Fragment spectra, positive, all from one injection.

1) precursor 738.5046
91.054; 0.09 (C7H7+) | 95.085; 0.15 (C7H11+)
109.101; 0.10 (C8H13+) | 119.085; 0.10 (C9H11+)
131.085; 0.13 (C10H11+) | 201.164; 0.09 (C15H21+)
239.237; 0.10 (C16H31O+) | 313.273; 1.00 (C19H37O3+)
328.263; 0.11 (C22H34NO+) | 597.487; 0.95 (C39H65O4+)
-> Ion formula C41H73NO8P+; adduct and structure open. (p = 1.00). tR 17.9 min.

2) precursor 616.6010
250.253; 0.16 (C17H32N+) | 262.252; 1.00 (C18H32N+)
264.268; 0.03 | 280.263; 0.20 (C18H34NO+)
354.373; 0.02
-> Ion formula C41H78NO2+; adduct and structure open. Likely class: Fatty Acyls. (p = 0.99). tR 24.2 min.

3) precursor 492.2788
97.064; 0.90 (C6H9O+) | 99.044; 1.00 (C5H7O2+)
101.059; 0.44 (C5H9O2+) | 113.059; 0.62 (C6H9O2+)
115.075; 0.39 (C6H11O2+) | 116.070; 0.46
118.086; 0.29 | 123.080; 0.36 (C8H11O+)
131.070; 0.40 (C6H11O3+) | 246.088; 0.30 (C14H14O4+•)
-> Ion formula C23H42NO10+; adduct and structure open. (p = 0.95). tR 2.4 min.

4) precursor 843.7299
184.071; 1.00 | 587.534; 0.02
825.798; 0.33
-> Level 3: SM 44:1;O2 | C49H99N2O6P | [M+H]+. tR 25.1 min.

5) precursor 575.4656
97.101; 0.18 (C7H13+) | 125.096; 0.41 (C8H13O+)
171.101; 0.30 (C9H15O3+) | 387.361; 0.20 (C27H47O+)
389.341; 0.31 (C26H45O2+) | 461.362; 0.17 (C29H49O4+)
521.435; 0.13 (C36H57O2+ loss of 3 H2O) | 539.445; 0.34 (C36H59O3+ loss of 2 H2O)
557.455; 0.84 (C36H61O4+ loss of H2O) | 575.466; 1.00 (C36H63O5+ (precursor))
-> Ion formula C36H63O5+; adduct and structure open. (p = 0.96). tR 9.0 min.

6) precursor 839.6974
184.073; 1.00 (C5H15NO4P+) | 655.846; 0.03
778.733; 0.14 | 779.717; 0.80
780.697; 0.26 (C48H95NO4P+ loss of CHNO2) | 809.598; 0.03
821.816; 0.29
-> Lipid: SM 44:3;O2 (C49H95N2O6P, [M+H]+). tR 23.4 min.

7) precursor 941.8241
592.628; 0.23 | 593.701; 0.24
621.703; 0.12 (C42H89N2+) | 641.760; 0.18
642.622; 0.14 | 652.638; 0.11 (C45H82NO+)
653.634; 0.15 (C44H81N2O+) | 656.634; 0.13 (C44H82NO2+)
923.813; 1.00 (C59H107N2O5+ loss of H2O) | 924.886; 0.45
-> Ion formula C59H109N2O6+; adduct and structure open. Another ion of the same compound would help confirm this. (p = 0.95). tR 27.8 min.

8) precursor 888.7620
95.085; 0.69 (C7H11+) | 109.101; 0.58 (C8H13+)
121.101; 0.51 (C9H13+) | 135.117; 0.54 (C10H15+)
184.073; 0.51 | 575.502; 1.00 (C37H67O4+)
589.481; 0.62 (C37H65O5+) | 591.497; 0.89 (C37H67O5+)
601.518; 0.48 (C39H69O4+) | 615.497; 0.70 (C39H67O5+)
-> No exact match. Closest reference: TG 52:5 ([M+NH4]+ 870.7545), shifted by +18.0106 (+H2O). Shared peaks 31, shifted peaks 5. Ion formula C55H102NO7+. The link is tentative. tR 25.4 min.

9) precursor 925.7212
95.085; 0.02 (C7H11+) | 109.101; 0.01 (C8H13+)
351.229; 0.07 (C22H32NaO2+) | 575.503; 0.14 (C37H67O4+)
597.484; 0.13 | 623.503; 0.05 (C41H67O4+)
645.484; 0.12 | 647.502; 0.06
669.484; 0.17 (C43H66NaO4+) | 925.725; 1.00 (C59H98NaO6+ (precursor))
-> C59H98NaO6+; most likely C59H98O6 as [M+Na]+. No structure assigned. (p = 0.97). tR 27.0 min.

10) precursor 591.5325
95.085; 0.55 (C7H11+) | 97.101; 0.29 (C7H13+)
109.101; 0.40 (C8H13+) | 111.117; 0.14 (C8H15+)
121.101; 0.22 (C9H13+) | 123.117; 0.19 (C9H15+)
135.117; 0.23 (C10H15+) | 149.132; 0.12 (C11H17+)
265.252; 0.18 (C18H33O+) | 591.534; 1.00 (C38H71O4+ (precursor))
-> Ion formula C38H71O4+; adduct and structure open. (p = 1.00). tR 28.5 min.

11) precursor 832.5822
184.073; 1.00 (C5H15NO4P+) | 648.615; 0.06
649.607; 0.04 | 771.716; 0.04
772.651; 0.49 | 773.614; 0.30
-> phosphatidylcholine; PC 40:7; C48H82NO8P; [M+H]+. tR 18.8 min.

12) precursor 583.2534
284.154; 0.04 | 285.133; 0.06
297.163; 1.00 (C23H21+) | 299.150; 0.13 (C16H19N4O2+)
509.344; 0.05 | 510.326; 0.05
538.346; 0.13 | 539.340; 0.10
565.327; 0.18 | 566.286; 0.12
-> Ion formula C33H35N4O6+; adduct and structure open. (p = 0.91). tR 2.3 min.

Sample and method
Organism: Homo sapiens
Acquired on: LTQ Velos ETD
Clinical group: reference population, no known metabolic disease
Method: LC-MS/MS lipidomics positive mode
Material: blood plasma
Title: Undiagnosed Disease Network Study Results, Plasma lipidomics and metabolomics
